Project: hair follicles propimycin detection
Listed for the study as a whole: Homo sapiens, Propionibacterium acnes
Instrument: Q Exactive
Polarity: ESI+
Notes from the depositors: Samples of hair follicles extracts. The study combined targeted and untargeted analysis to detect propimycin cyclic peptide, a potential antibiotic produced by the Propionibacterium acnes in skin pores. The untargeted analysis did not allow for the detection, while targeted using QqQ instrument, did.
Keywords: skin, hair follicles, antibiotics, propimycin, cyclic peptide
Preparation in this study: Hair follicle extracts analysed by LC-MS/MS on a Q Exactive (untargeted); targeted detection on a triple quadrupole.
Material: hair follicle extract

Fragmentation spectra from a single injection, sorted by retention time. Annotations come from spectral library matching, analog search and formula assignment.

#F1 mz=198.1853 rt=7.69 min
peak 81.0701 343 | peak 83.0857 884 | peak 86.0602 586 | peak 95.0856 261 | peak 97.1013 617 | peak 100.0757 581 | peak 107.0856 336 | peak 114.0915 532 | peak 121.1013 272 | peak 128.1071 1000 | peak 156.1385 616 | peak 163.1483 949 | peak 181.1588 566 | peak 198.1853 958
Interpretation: Ion formula C12H24NO+; adduct and structure open. May be an in-source fragment. (p = 1.00).
Fragment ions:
81.0701 C6H9+
83.0857 C6H11+
86.0602 C4H8NO+
95.0856 C7H11+
97.1013 C7H13+
100.0757 C5H10NO+ loss of C7H14
107.0856 C8H11+ loss of C4H13NO
114.0915 C6H12NO+ loss of C6H12
128.1071 C7H14NO+ loss of C5H10
156.1385 C9H18NO+ loss of C3H6
163.1483 C12H19+ loss of H2O + NH3
181.1588 C12H21O+ loss of NH3
198.1853 C12H24NO+ (precursor)

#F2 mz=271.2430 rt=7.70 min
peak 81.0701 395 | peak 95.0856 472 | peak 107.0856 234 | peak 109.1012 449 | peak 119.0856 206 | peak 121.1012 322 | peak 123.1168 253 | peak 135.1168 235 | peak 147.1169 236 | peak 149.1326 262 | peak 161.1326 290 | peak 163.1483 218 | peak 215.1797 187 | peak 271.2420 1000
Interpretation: Ion formula C20H31+; adduct and structure open. (p = 1.00).
Fragment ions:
81.0701 C6H9+
95.0856 C7H11+
107.0856 C8H11+
109.1012 C8H13+
119.0856 C9H11+
147.1169 C11H15+
161.1326 C12H17+
163.1483 C12H19+
215.1797 C16H23+ loss of C4H8
271.2420 C20H31+ (precursor)

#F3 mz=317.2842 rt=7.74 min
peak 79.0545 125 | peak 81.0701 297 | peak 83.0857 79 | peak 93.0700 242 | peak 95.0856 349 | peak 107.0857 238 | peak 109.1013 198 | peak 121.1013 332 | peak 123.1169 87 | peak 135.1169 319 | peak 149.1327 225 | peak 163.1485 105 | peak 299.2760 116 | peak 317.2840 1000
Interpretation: Ion formula C22H37O+; adduct and structure open. (p = 1.00).
Fragment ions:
79.0545 C6H7+
81.0701 C6H9+
83.0857 C6H11+
93.0700 C7H9+
95.0856 C7H11+
107.0857 C8H11+
109.1013 C8H13+
163.1485 C12H19+
317.2840 C22H37O+ (precursor)

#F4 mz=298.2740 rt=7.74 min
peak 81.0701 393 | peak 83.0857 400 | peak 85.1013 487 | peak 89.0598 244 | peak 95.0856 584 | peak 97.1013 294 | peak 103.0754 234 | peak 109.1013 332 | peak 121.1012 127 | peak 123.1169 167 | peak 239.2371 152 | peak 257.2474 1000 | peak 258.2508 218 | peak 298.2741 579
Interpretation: Ion formula C18H36NO2+; adduct and structure open. (p = 1.00).
Fragment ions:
81.0701 C6H9+
83.0857 C6H11+
85.1013 C6H13+
95.0856 C7H11+
97.1013 C7H13+
103.0754 C5H11O2+
109.1013 C8H13+
239.2371 C16H31O+ loss of C2H5NO
257.2474 C16H33O2+ loss of C2H3N
298.2741 C18H36NO2+ (precursor)

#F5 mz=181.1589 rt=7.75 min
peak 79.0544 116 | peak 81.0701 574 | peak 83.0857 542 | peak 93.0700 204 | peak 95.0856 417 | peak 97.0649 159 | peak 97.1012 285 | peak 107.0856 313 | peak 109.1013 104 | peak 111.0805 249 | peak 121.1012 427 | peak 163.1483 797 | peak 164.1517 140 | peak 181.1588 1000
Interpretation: Ion formula C12H21O+; adduct and structure open. (p = 1.00).
Fragment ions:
79.0544 C6H7+
81.0701 C6H9+
83.0857 C6H11+ loss of C6H10O
93.0700 C7H9+ loss of C5H12O
95.0856 C7H11+ loss of C5H10O
97.0649 C6H9O+ loss of C6H12
97.1012 C7H13+ loss of C5H8O
107.0856 C8H11+ loss of C4H10O
109.1013 C8H13+ loss of C4H8O
111.0805 C7H11O+ loss of C5H10
163.1483 C12H19+ loss of H2O
181.1588 C12H21O+ (precursor)

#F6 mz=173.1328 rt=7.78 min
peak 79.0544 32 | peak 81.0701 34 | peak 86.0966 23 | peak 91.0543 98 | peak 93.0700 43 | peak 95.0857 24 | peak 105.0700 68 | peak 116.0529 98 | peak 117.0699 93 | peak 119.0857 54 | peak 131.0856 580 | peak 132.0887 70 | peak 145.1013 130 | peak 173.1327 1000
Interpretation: Ion formula C13H17+; adduct and structure open. (p = 0.98).
Fragment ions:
79.0544 C6H7+ loss of C7H10
81.0701 C6H9+ loss of C7H8
91.0543 C7H7+ loss of C6H10
93.0700 C7H9+ loss of C6H8
95.0857 C7H11+ loss of C6H6
105.0700 C8H9+ loss of C5H8
117.0699 C9H9+ loss of C4H8
119.0857 C9H11+ loss of C4H6
131.0856 C10H11+ loss of C3H6
145.1013 C11H13+ loss of C2H4
173.1327 C13H17+ (precursor)

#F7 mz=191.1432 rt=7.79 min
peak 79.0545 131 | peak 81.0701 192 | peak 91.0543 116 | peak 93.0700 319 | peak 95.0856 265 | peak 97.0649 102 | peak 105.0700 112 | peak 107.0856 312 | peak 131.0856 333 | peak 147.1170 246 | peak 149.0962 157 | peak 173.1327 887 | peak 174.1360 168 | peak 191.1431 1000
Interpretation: Ion formula C13H19O+; adduct and structure open. (p = 1.00).
Fragment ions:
79.0545 C6H7+
81.0701 C6H9+
91.0543 C7H7+
93.0700 C7H9+ loss of C6H10O
95.0856 C7H11+ loss of C6H8O
97.0649 C6H9O+ loss of C7H10
105.0700 C8H9+ loss of C5H10O
107.0856 C8H11+ loss of C5H8O
131.0856 C10H11+ loss of C3H8O
147.1170 C11H15+ loss of C2H4O
149.0962 C10H13O+ loss of C3H6
173.1327 C13H17+ loss of H2O
191.1431 C13H19O+ (precursor)

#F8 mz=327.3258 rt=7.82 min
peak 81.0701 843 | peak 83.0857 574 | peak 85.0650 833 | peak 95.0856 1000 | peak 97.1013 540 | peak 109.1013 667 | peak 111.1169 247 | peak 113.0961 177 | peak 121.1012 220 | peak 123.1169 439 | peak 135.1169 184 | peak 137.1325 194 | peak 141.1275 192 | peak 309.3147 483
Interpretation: Likely formula C21H42O2 ([M+H]+, ion C21H43O2+). (p = 0.97).
Fragment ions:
81.0701 C6H9+
83.0857 C6H11+
85.0650 C5H9O+
95.0856 C7H11+
97.1013 C7H13+
109.1013 C8H13+
111.1169 C8H15+
113.0961 C7H13O+
137.1325 C10H17+
141.1275 C9H17O+
309.3147 C21H41O+ loss of H2O

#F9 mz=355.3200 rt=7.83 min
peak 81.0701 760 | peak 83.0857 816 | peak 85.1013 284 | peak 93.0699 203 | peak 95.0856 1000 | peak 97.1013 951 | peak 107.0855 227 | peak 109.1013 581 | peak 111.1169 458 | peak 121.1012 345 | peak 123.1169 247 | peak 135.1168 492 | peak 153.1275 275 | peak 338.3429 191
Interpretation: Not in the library, but it fragments like Lactobacillic acid (CCCCCCC1CC1CCCCCCCCCC(=O)O) offset by +58.0419 = +C3H6O. 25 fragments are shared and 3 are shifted. Formula C22H42O3, [M+H]+. The link is tentative.
Fragment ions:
81.0701 C6H9+
83.0857 C6H11+
85.1013 C6H13+
93.0699 C7H9+
95.0856 C7H11+
97.1013 C7H13+
107.0855 C8H11+
109.1013 C8H13+
111.1169 C8H15+
153.1275 C10H17O+

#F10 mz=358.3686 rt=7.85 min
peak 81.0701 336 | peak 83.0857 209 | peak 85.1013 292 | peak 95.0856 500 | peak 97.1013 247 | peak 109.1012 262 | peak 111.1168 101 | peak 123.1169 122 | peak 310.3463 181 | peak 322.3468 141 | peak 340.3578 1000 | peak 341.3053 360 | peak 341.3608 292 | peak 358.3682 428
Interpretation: Likely formula C22H47NO2 ([M+H]+, ion C22H48NO2+). (p = 0.97).
Fragment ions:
81.0701 C6H9+
83.0857 C6H11+
85.1013 C6H13+
95.0856 C7H11+
97.1013 C7H13+
109.1012 C8H13+
111.1168 C8H15+
310.3463 C21H44N+ loss of CH4O2
322.3468 C22H44N+ loss of 2 H2O
340.3578 C22H46NO+ loss of H2O
358.3682 C22H48NO2+ (precursor)

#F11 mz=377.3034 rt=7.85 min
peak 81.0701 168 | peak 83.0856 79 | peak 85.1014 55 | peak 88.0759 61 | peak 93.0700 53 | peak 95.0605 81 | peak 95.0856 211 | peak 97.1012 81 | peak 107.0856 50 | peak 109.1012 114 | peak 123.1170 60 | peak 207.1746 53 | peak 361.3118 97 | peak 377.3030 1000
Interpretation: Ion formula C22H42NaO3+; adduct and structure open. This ion alone may not settle the call. (p = 0.97).
Fragment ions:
81.0701 C6H9+
83.0856 C6H11+
85.1014 C6H13+
93.0700 C7H9+
95.0856 C7H11+
97.1012 C7H13+
107.0856 C8H11+
109.1012 C8H13+
207.1746 C14H23O+
377.3030 C22H42NaO3+ (precursor)

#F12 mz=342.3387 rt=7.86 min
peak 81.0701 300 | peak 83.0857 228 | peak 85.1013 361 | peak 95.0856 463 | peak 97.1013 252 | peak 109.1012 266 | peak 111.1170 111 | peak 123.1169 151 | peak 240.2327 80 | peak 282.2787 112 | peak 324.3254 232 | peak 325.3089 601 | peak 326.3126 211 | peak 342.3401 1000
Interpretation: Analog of Heptadecanoyl Ethanolamide (CCCCCCCCCCCCCCCCC(=O)NCCO); mass difference +28.0313, +C2H4. (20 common, 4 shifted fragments) Likely C21H43NO2, observed as [M+H]+. Reads as C2H4 more (chain two carbons longer, or two methyls). The scaffold is a hypothesis.
Fragment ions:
81.0701 C6H9+
83.0857 C6H11+
85.1013 C6H13+
95.0856 C7H11+
97.1013 C7H13+
109.1012 C8H13+
111.1170 C8H15+
324.3254 C21H42NO+ loss of H2O
325.3089 C21H41O2+ loss of NH3
342.3401 C21H44NO2+ (precursor)

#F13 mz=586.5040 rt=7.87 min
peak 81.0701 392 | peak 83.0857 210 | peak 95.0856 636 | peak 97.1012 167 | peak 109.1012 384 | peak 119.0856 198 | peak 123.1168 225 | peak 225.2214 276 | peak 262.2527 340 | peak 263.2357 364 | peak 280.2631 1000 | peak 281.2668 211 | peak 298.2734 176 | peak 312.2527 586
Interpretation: Ion formula C34H68NO6+; adduct and structure open. (p = 0.99).
Fragment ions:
81.0701 C6H9+
83.0857 C6H11+
95.0856 C7H11+
97.1012 C7H13+
109.1012 C8H13+
119.0856 C9H11+
225.2214 C15H29O+
262.2527 C18H32N+
263.2357 C18H31O+
280.2631 C18H34NO+
298.2734 C18H36NO2+
312.2527 C18H34NO3+

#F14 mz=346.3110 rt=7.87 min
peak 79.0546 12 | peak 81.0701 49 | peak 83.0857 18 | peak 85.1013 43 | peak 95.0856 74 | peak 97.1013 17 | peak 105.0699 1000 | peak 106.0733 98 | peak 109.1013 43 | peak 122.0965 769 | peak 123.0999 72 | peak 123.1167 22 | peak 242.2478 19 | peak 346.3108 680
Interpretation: Likely formula C23H39NO ([M+H]+, ion C23H40NO+). Class: Fatty Acyls. (p = 0.98).
Fragment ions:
81.0701 C6H9+
85.1013 C6H13+
95.0856 C7H11+
105.0699 C8H9+
109.1013 C8H13+
122.0965 C8H12N+
346.3108 C23H40NO+ (precursor)
Structure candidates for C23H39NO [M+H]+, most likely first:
N-(2-phenylethyl)pentadecanamide, CCCCCCCCCCCCCCC(=O)NCCc1ccccc1 0.05
something else 0.95

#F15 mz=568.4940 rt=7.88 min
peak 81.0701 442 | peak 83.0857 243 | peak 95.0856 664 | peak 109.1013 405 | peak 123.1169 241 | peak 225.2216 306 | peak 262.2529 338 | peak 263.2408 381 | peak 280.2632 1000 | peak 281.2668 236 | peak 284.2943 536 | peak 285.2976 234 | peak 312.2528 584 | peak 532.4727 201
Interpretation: Likely formula C34H65NO5 ([M+H]+, ion C34H66NO5+). (p = 0.94).
Fragment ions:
81.0701 C6H9+
83.0857 C6H11+
95.0856 C7H11+
109.1013 C8H13+
225.2216 C15H29O+
262.2529 C18H32N+
280.2632 C18H34NO+
284.2943 C18H38NO+
312.2528 C18H34NO3+
532.4727 C34H62NO3+ loss of 2 H2O

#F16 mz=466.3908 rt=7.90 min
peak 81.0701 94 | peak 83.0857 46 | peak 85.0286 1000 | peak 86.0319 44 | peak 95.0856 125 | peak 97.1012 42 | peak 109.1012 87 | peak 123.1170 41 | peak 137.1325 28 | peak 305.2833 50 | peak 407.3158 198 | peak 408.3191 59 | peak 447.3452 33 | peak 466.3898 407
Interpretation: acylcarnitine; CAR 21:2; C28H51NO4; [M+H]+.
Fragment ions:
81.0701 C6H9+
83.0857 C6H11+
85.0286 C4H5O2+
95.0856 C7H11+
97.1012 C7H13+
109.1012 C8H13+
305.2833 C21H37O+
407.3158 C25H43O4+ loss of C3H9N
466.3898 C28H52NO4+ (precursor)

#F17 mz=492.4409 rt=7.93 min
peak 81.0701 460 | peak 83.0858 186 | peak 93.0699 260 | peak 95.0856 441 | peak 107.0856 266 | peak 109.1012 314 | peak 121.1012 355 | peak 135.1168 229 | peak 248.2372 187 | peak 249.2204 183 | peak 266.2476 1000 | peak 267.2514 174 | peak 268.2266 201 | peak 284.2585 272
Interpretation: Ion formula probably C31H58NO3+. (p = 0.87).
Fragment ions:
81.0701 C6H9+
83.0858 C6H11+
93.0699 C7H9+
95.0856 C7H11+
107.0856 C8H11+
109.1012 C8H13+
248.2372 C17H30N+
249.2204 C17H29O+
266.2476 C17H32NO+
268.2266 C16H30NO2+
284.2585 C17H34NO2+

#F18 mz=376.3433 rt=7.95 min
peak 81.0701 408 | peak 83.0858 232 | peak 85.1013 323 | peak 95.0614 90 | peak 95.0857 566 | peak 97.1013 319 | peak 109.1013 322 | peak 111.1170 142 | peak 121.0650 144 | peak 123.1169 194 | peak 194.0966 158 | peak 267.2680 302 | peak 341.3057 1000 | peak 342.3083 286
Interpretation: Level 3: C21H42O4 | [M+NH4]+ | MG 18:0 or isomer. (monoacylglycerol).
Fragment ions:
81.0701 C6H9+
83.0858 C6H11+
85.1013 C6H13+
95.0857 C7H11+
97.1013 C7H13+
109.1013 C8H13+
111.1170 C8H15+
267.2680 C18H35O+
341.3057 C21H41O3+ loss of H2O + NH3

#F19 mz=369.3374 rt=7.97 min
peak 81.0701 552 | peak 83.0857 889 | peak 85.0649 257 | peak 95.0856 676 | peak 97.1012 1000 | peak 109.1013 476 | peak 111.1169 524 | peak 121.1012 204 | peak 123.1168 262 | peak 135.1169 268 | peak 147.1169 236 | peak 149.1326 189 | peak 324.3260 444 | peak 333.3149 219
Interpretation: Ion formula C23H45O3+; adduct and structure open. (p = 0.98).
Fragment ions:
81.0701 C6H9+
83.0857 C6H11+
85.0649 C5H9O+
95.0856 C7H11+
97.1012 C7H13+
109.1013 C8H13+
111.1169 C8H15+
147.1169 C11H15+
333.3149 C23H41O+ loss of 2 H2O

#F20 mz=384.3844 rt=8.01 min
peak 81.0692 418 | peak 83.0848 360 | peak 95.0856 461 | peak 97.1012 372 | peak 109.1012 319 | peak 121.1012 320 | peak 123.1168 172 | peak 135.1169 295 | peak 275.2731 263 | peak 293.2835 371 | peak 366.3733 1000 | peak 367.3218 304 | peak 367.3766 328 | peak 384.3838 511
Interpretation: Ion formula probably C24H50NO2+. (p = 0.80).
Fragment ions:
81.0692 C6H9+
83.0848 C6H11+
95.0856 C7H11+
97.1012 C7H13+
109.1012 C8H13+
366.3733 C24H48NO+ loss of H2O
384.3838 C24H50NO2+ (precursor)
